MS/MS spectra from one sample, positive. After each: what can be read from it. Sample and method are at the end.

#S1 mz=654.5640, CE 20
(109.1007 8) "C8H13+" | (111.1160 3) | (117.0534 4) | (247.2280 3) | (256.2409 3) | (265.2486 5) | (355.2859 47) "C21H39O4+" | (355.3014 10) "C25H39O+" | (356.2379 3) | (356.2712 2) | (356.2931 10) "C24H38NO+" | (381.2984 100) "C23H41O4+" | (382.3009 10) | (382.3253 2) | (383.3036 4) | (577.5210 41) "C37H69O4+" | (578.5244 24) | (579.5282 2)
Annotation: Likely formula C39H72O6 ([M+NH4]+, ion C39H76NO6+). Retention 354 s.

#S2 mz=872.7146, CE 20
(161.1410 5) | (262.2477 6) | (262.2625 9) | (263.2383 8) "C18H31O+" | (268.2660 4) | (280.2574 16) | (575.4844 7) | (674.6406 7) "C44H84NO3+" | (676.6702 9) | (692.6286 24) | (692.6562 39) "C44H86NO4+" | (693.5980 6) | (693.6647 42) | (694.6690 9) | (710.6638 100) "C44H88NO5+" | (711.6620 38) "C48H87O3+" | (711.7056 9) "C49H91O2+" | (712.6678 15)
Annotation: Likely formula C50H97NO10 ([M+H]+, ion C50H98NO10+). Retention 354 s.

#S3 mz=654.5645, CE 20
(109.0995 2) | (109.1074 3) | (111.1185 4) | (121.1031 6) | (123.1190 3) | (135.1188 6) | (239.2413 4) | (247.2408 3) | (265.2513 9) "C18H33O+" | (355.2835 64) "C21H39O4+" | (356.2879 12) | (357.2919 2) | (381.2988 100) "C23H41O4+" | (382.3018 20) | (383.2999 2) | (577.5220 23) "C37H69O4+" | (578.5005 5) | (578.5247 6)
Annotation: Likely formula C39H72O6 ([M+NH4]+, ion C39H76NO6+). Retention 355 s.

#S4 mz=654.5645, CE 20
(107.0880 7) | (109.1017 8) "C8H13+" | (111.1165 2) | (121.1010 4) | (123.1143 3) | (124.1202 3) | (135.1147 3) | (149.1312 4) | (239.2413 7) | (265.2484 8) | (355.2846 68) "C21H39O4+" | (356.2856 15) | (357.2961 2) | (381.2982 100) "C23H41O4+" | (382.3006 26) | (383.3008 3) | (577.5157 30) "C37H69O4+" | (578.5181 16) "C36H68NO4+"
Annotation: Likely formula C39H72O6 ([M+NH4]+, ion C39H76NO6+). Retention 356 s.

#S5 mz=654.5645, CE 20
(109.1018 6) "C8H13+" | (111.1179 3) | (121.1010 4) "C9H13+" | (123.1202 3) | (135.1181 3) | (171.0625 6) | (239.2429 3) | (247.2391 3) | (265.2544 10) | (355.2832 64) "C21H39O4+" | (356.2895 14) | (381.2489 2) | (381.2977 100) "C23H41O4+" | (382.3036 26) | (383.2908 4) | (577.5184 34) "C37H69O4+" | (578.5131 19) "C36H68NO4+" | (579.5175 3)
Annotation: Likely formula C39H72O6 ([M+NH4]+, ion C39H76NO6+). Retention 356 s.

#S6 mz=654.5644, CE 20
(109.1044 4) | (111.1197 3) | (121.1048 5) | (239.2404 3) | (265.2486 9) | (265.2635 2) | (355.2821 55) "C21H39O4+" | (356.2540 4) | (356.2848 10) | (356.3001 4) | (381.2979 100) "C23H41O4+" | (382.3044 20) | (383.3029 8) | (577.5173 26) "C37H69O4+" | (578.5167 8) "C36H68NO4+" | (578.5466 2)
Annotation: Likely formula C39H72O6 ([M+NH4]+, ion C39H76NO6+). Retention 356 s.

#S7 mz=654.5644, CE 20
(109.1029 6) | (111.1174 3) | (121.1034 5) | (123.1200 6) | (135.1211 3) | (265.2551 6) | (265.2660 2) | (355.2835 65) "C21H39O4+" | (356.2838 14) | (356.2971 6) "C24H38NO+" | (381.2979 100) "C23H41O4+" | (382.3024 23) | (383.3132 3) | (577.5146 28) | (578.4971 3) | (578.5243 9)
Annotation: Likely formula C39H72O6 ([M+NH4]+, ion C39H76NO6+). Class: Glycerolipids. Retention 356 s.

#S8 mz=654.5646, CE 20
(109.1028 5) | (121.1021 4) | (135.1112 4) | (149.1269 2) | (151.1494 3) | (239.2324 4) | (239.2464 2) | (265.2423 3) | (265.2534 6) "C18H33O+" | (355.2821 60) "C21H39O4+" | (356.2799 11) "C20H38NO4+" | (356.2918 5) | (381.2984 100) "C23H41O4+" | (382.3029 24) | (577.5125 25) | (578.5089 6) | (578.5331 7) | (579.5341 3)
Annotation: Likely formula C39H72O6 ([M+NH4]+, ion C39H76NO6+). Class: Glycerolipids. Retention 357 s.

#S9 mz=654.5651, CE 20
(107.0864 3) | (109.1031 11) | (123.1184 4) | (135.1182 10) | (239.2356 5) "C16H31O+" | (247.2408 3) | (265.2495 8) | (266.2545 5) | (355.2833 91) "C21H39O4+" | (356.2886 13) | (381.2995 100) "C23H41O4+" | (382.3026 26) | (383.2973 6) | (577.4661 3) | (577.5184 41) "C37H69O4+" | (578.5120 21) "C36H68NO4+" | (579.5257 3) | (636.6165 4)
Annotation: The ion is C39H76NO6+. Class: Glycerolipids. Retention 358 s.

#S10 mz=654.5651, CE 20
(109.1032 6) | (121.1016 6) "C9H13+" | (123.1175 3) | (239.2439 3) | (265.2560 6) | (355.2831 65) "C21H39O4+" | (356.2791 7) "C20H38NO4+" | (356.2957 11) "C24H38NO+" | (357.2936 3) | (381.2983 100) "C23H41O4+" | (382.3055 17) | (577.4849 6) "C36H65O5+" | (577.5164 29) "C37H69O4+" | (578.5113 7) "C36H68NO4+" | (578.5336 7) | (654.5579 2)
Annotation: Likely formula C39H72O6 ([M+NH4]+, ion C39H76NO6+). Retention 358 s.

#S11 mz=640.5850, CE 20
(109.1034 10) | (110.1107 10) | (125.1380 7) | (129.0484 35) | (149.1300 11) | (267.2736 8) | (339.2901 93) "C21H39O3+" | (340.3013 17) "C24H38N+" | (341.3026 62) | (341.3269 12) | (342.2827 14) | (342.3108 65) | (343.3307 8) | (605.5451 100) | (606.4949 7) | (606.5345 19) | (606.5754 15) | (607.5584 7)
Annotation: Level 3: DG 18:0_18:1 | C39H74O5 | [M+NH4]+. Chain lengths come from the fragments; sn-positions and double-bond positions are open. Retention 362 s.

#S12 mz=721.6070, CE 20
(117.0900 70) "C6H13O2+" | (165.1019 94) "C9H13N2O+" | (203.1445 38) | (237.1439 47) "C9H21N2O5+" | (243.8707 77) | (381.3120 100) "C22H41N2O3+" | (680.5862 43) "C41H78NO6+" | (704.7244 55)
Annotation: The ion is C43H81N2O6+. Another ion of the same compound would help confirm this. Retention 362 s.

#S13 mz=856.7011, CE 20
(135.1170 4) "C10H15+" | (147.1184 8) | (149.1319 3) "C11H17+" | (161.1328 8) "C12H17+" | (163.1496 2) | (175.1520 4) | (189.1658 2) | (203.1807 5) "C15H23+" | (243.2121 5) "C18H27+" | (261.2546 2) | (287.2738 4) | (397.3834 100) "C29H49+" | (398.3862 29) | (399.3901 4)
Annotation: [M+NH4]+ of C53H90O7. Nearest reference: *OCC1OC(OC2CCC3(C)C(=CCC4C3CCC3(C)C(C(C)CCC(CC)C(C)C)CCC43)C2)C(O)C(O)C1O with * = one 18:2 acyl chain; the fit is partial. The chain is known only by its carbons and double bonds. Retention 364 s.

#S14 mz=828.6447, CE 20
(109.1030 2) | (153.1730 2) | (337.2812 3) | (402.9152 3) | (425.3903 6) | (687.6295 100) "C45H83O4+" | (688.6227 42) "C44H82NO4+" | (688.6487 20) | (689.6382 9) | (690.6514 4) | (828.6370 6)
Annotation: Level 3: PE 42:2 | C47H90NO8P | [M+H]+. Only the total of carbons and double bonds is known. Retention 365 s.

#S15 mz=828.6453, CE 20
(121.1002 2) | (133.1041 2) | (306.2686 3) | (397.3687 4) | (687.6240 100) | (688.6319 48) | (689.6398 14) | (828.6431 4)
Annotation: Lipid: PE 42:2 (C47H90NO8P, [M+H]+). Retention 366 s.

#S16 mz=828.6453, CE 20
(109.0961 6) | (123.1171 3) | (147.1287 3) | (149.1392 2) | (306.2847 3) | (352.2946 2) | (397.3871 8) | (687.6323 100) "C45H83O4+" | (688.6305 44) | (689.6420 7) "C45H85O4+" | (828.6537 11) "C47H91NO8P+ precursor"
Annotation: Fragments are those of a phosphatidylethanolamine. Mass fits PE 42:2, C47H90NO8P, as [M+H]+. Retention 367 s.

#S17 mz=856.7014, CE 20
(135.1192 5) | (147.1173 6) "C11H15+" | (149.1349 3) | (161.1341 6) | (175.1551 4) | (203.1809 3) | (243.2103 2) "C18H27+" | (257.2314 4) | (261.2646 3) | (371.2450 2) | (397.3820 100) "C29H49+" | (398.3858 31) | (399.3918 4) | (407.2710 3) "C31H35+"
Annotation: *OCC1OC(OC2CCC3(C)C(=CCC4C3CCC3(C)C(C(C)CCC(CC)C(C)C)CCC43)C2)C(O)C(O)C1O with * = one 18:2 acyl chain, C53H90O7, [M+NH4]+ (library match). Double-bond position and branching are not determined. Retention 368 s.

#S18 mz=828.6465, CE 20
(109.0969 5) | (110.1031 4) | (121.1056 2) | (263.2365 3) | (307.2880 4) | (397.3736 3) | (397.3978 8) | (687.5537 3) | (687.6266 100) "C45H83O4+" | (687.6578 24) | (688.6287 42) | (689.6282 4) | (689.6534 3) | (805.6403 2)
Annotation: Lipid: PE 42:2 (C47H90NO8P, [M+H]+). Retention 368 s.

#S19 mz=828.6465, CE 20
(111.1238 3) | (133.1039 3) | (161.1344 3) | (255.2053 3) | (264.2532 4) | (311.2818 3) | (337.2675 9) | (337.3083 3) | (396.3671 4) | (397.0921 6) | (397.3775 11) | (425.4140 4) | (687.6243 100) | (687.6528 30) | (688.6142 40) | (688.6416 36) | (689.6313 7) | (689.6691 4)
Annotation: phosphatidylethanolamine; PE 42:2; C47H90NO8P; [M+H]+. Retention 368 s.

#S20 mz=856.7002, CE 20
(136.1237 3) | (147.1185 7) | (149.1287 2) | (161.1353 9) | (203.1836 6) | (229.1958 3) | (261.2615 3) | (273.2621 3) | (275.2715 3) | (287.2626 3) | (332.2596 8) "C21H34NO2+" | (397.3805 100) "C29H49+" | (398.3764 35) "C28H48N+" | (398.3928 12) "C29H50+•" | (399.3889 5) | (407.2629 2) | (408.2839 2) | (527.3732 3)
Annotation: The ion is C53H94NO7+. Class: Steroids and steroid derivatives. Retention 370 s.

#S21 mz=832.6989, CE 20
(127.0424 2) | (135.1198 7) | (147.1181 8) | (149.1342 4) | (161.1360 6) | (175.1518 3) | (189.1665 2) | (203.1829 4) | (243.2125 4) | (257.2428 2) | (261.2583 2) "C19H33+" | (287.2791 4) | (383.2796 3) "C22H39O5+" | (397.3828 100) "C29H49+" | (398.3849 28) | (399.3910 4) | (401.2860 8) "C29H37O+"
Annotation: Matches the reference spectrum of Sitoindoside I. Formula C51H90O7, ion [M+NH4]+, structure CCCCCCCCCCCCCCCC(=O)OCC1OC(OC2CCC3(C)C(=CCC4C3CCC3(C)C(C(C)CCC(CC)C(C)C)CCC43)C2)C(O)C(O)C1O. The spectrum does not place double bonds or branches. Retention 376 s.

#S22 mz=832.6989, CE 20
(109.1040 2) | (135.1181 4) | (147.1183 6) | (149.1326 3) "C11H17+" | (161.1304 4) | (161.1386 3) | (175.1494 3) | (203.1823 3) | (229.1969 3) | (239.2370 3) "C16H31O+" | (243.2072 3) | (257.2260 2) "C19H29+" | (383.2775 3) "C22H39O5+" | (397.3828 100) "C29H49+" | (398.3878 33) | (399.3901 2) | (401.2910 8) "C22H41O6+" | (402.2946 2)
Annotation: Putatively Sitoindoside I (C51H90O7, [M+NH4]+): CCCCCCCCCCCCCCCC(=O)OCC1OC(OC2CCC3(C)C(=CCC4C3CCC3(C)C(C(C)CCC(CC)C(C)C)CCC43)C2)C(O)C(O)C1O Branching and double-bond position are not determined by this spectrum. Retention 377 s.

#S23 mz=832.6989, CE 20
(109.1039 2) | (111.1182 2) | (123.1181 2) | (127.0403 2) | (135.1192 5) | (147.1186 5) | (149.1350 3) | (161.1363 8) | (175.1482 4) "C13H19+" | (189.1624 3) | (203.1802 3) "C15H23+" | (243.2128 4) | (257.2278 3) "C19H29+" | (383.2816 4) | (397.3822 100) "C29H49+" | (398.3845 33) | (399.3819 2) | (401.2889 9) "C22H41O6+"
Annotation: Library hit: Sitoindoside I; C51H90O7; [M+NH4]+; CCCCCCCCCCCCCCCC(=O)OCC1OC(OC2CCC3(C)C(=CCC4C3CCC3(C)C(C(C)CCC(CC)C(C)C)CCC43)C2)C(O)C(O)C1O. The spectrum does not place double bonds or branches. Retention 379 s.

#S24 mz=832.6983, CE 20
(109.1027 3) | (135.1192 4) | (147.1193 7) | (149.1366 3) | (161.1324 7) "C12H17+" | (175.1533 3) | (215.1819 2) | (229.1991 2) | (243.2134 3) | (257.2228 3) | (257.2376 2) | (261.2607 3) | (287.2740 3) "C21H35+" | (383.2764 4) | (397.3831 100) "C29H49+" | (398.3871 30) | (399.3907 4) | (401.2853 9) "C29H37O+"
Annotation: Neutral formula C51H90O7 ([M+NH4]+); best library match Sitoindoside I, SMILES CCCCCCCCCCCCCCCC(=O)OCC1OC(OC2CCC3(C)C(=CCC4C3CCC3(C)C(C(C)CCC(CC)C(C)C)CCC43)C2)C(O)C(O)C1O. Chain isomers are possible. Retention 379 s.

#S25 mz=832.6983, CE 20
(109.1022 2) "C8H13+" | (135.1184 4) | (147.1178 5) "C11H15+" | (149.1349 4) | (161.1299 4) | (163.1510 2) | (203.1818 3) | (239.2403 2) | (243.2121 2) "C18H27+" | (397.3822 100) "C29H49+" | (398.3859 30) | (399.3889 4) | (401.2854 8) "C29H37O+"
Annotation: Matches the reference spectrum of Sitoindoside I. Formula C51H90O7, ion [M+NH4]+, structure CCCCCCCCCCCCCCCC(=O)OCC1OC(OC2CCC3(C)C(=CCC4C3CCC3(C)C(C(C)CCC(CC)C(C)C)CCC43)C2)C(O)C(O)C1O. Branching and double-bond position are not determined by this spectrum. Retention 380 s.

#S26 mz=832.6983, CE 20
(109.1026 3) | (135.1174 6) "C10H15+" | (147.1197 6) | (149.1340 3) | (150.1311 2) | (161.1261 5) | (161.1357 6) | (175.1499 4) | (189.1625 3) | (215.1859 3) | (217.1891 3) | (243.2173 3) | (261.2580 3) "C19H33+" | (397.3427 4) | (397.3826 100) "C29H49+" | (398.3876 36) | (399.3846 5) | (401.2902 7) "C22H41O6+"
Annotation: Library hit: Sitoindoside I; C51H90O7; [M+NH4]+; CCCCCCCCCCCCCCCC(=O)OCC1OC(OC2CCC3(C)C(=CCC4C3CCC3(C)C(C(C)CCC(CC)C(C)C)CCC43)C2)C(O)C(O)C1O. Chain isomers are possible. Retention 380 s.

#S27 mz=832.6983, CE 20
(127.0403 3) | (135.1176 5) "C10H15+" | (147.1140 4) | (147.1229 7) | (149.1337 3) | (161.1350 6) | (189.1666 3) | (203.1813 3) | (229.1984 2) | (239.2429 3) | (243.2107 5) "C18H27+" | (383.2783 3) "C22H39O5+" | (397.3821 100) "C29H49+" | (398.3853 26) | (399.3881 3) | (401.2722 3) | (401.2932 5) | (402.2856 3)
Annotation: C51H90O7, seen as [M+NH4]+. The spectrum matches Sitoindoside I, CCC(CCC(C)C1CCC2C3CC=C4CC(OC5OC(COC(=O)CCCCCCCCCCCCCCC)C(O)C(O)C5O)CCC4(C)C3CCC12C)C(C)C (MSI level 2). The spectrum does not place double bonds or branches. Retention 381 s.

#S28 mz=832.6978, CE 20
(123.1196 4) | (135.1190 6) | (136.1237 3) | (147.1180 6) | (161.1343 10) | (165.1683 3) | (189.1694 3) | (203.1732 3) | (217.1961 3) | (239.2352 4) | (243.2130 4) | (261.2622 3) | (383.2788 3) "C22H39O5+" | (391.8377 3) | (397.3811 100) "C29H49+" | (398.3874 38) | (399.3907 4) | (401.2935 8)
Annotation: [M+NH4]+ of Sitoindoside I (C51H90O7); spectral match. CCCCCCCCCCCCCCCC(=O)OCC1OC(OC2CCC3(C)C(=CCC4C3CCC3(C)C(C(C)CCC(CC)C(C)C)CCC43)C2)C(O)C(O)C1O Branching and double-bond position are not determined by this spectrum. Retention 382 s.

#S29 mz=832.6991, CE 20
(109.1022 8) "C8H13+" | (126.1248 3) | (127.0434 3) | (135.1198 7) | (147.1179 12) | (161.1302 10) | (175.1447 5) | (189.1656 5) | (229.1964 4) "C17H25+" | (239.2341 3) | (261.2516 4) | (299.2637 4) | (383.2813 7) | (397.3825 100) "C29H49+" | (398.3832 36) | (399.3893 7) | (401.2950 6) | (690.6835 3)
Annotation: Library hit: Sitoindoside I; C51H90O7; [M+NH4]+; CCCCCCCCCCCCCCCC(=O)OCC1OC(OC2CCC3(C)C(=CCC4C3CCC3(C)C(C(C)CCC(CC)C(C)C)CCC43)C2)C(O)C(O)C1O. The spectrum does not place double bonds or branches. Retention 383 s.

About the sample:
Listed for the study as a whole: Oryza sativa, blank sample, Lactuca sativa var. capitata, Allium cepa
Mass spectrometer: Waters Xevo G2 Q-Tof
Run details: tissue: pericarp; organism: Persea americana
Title: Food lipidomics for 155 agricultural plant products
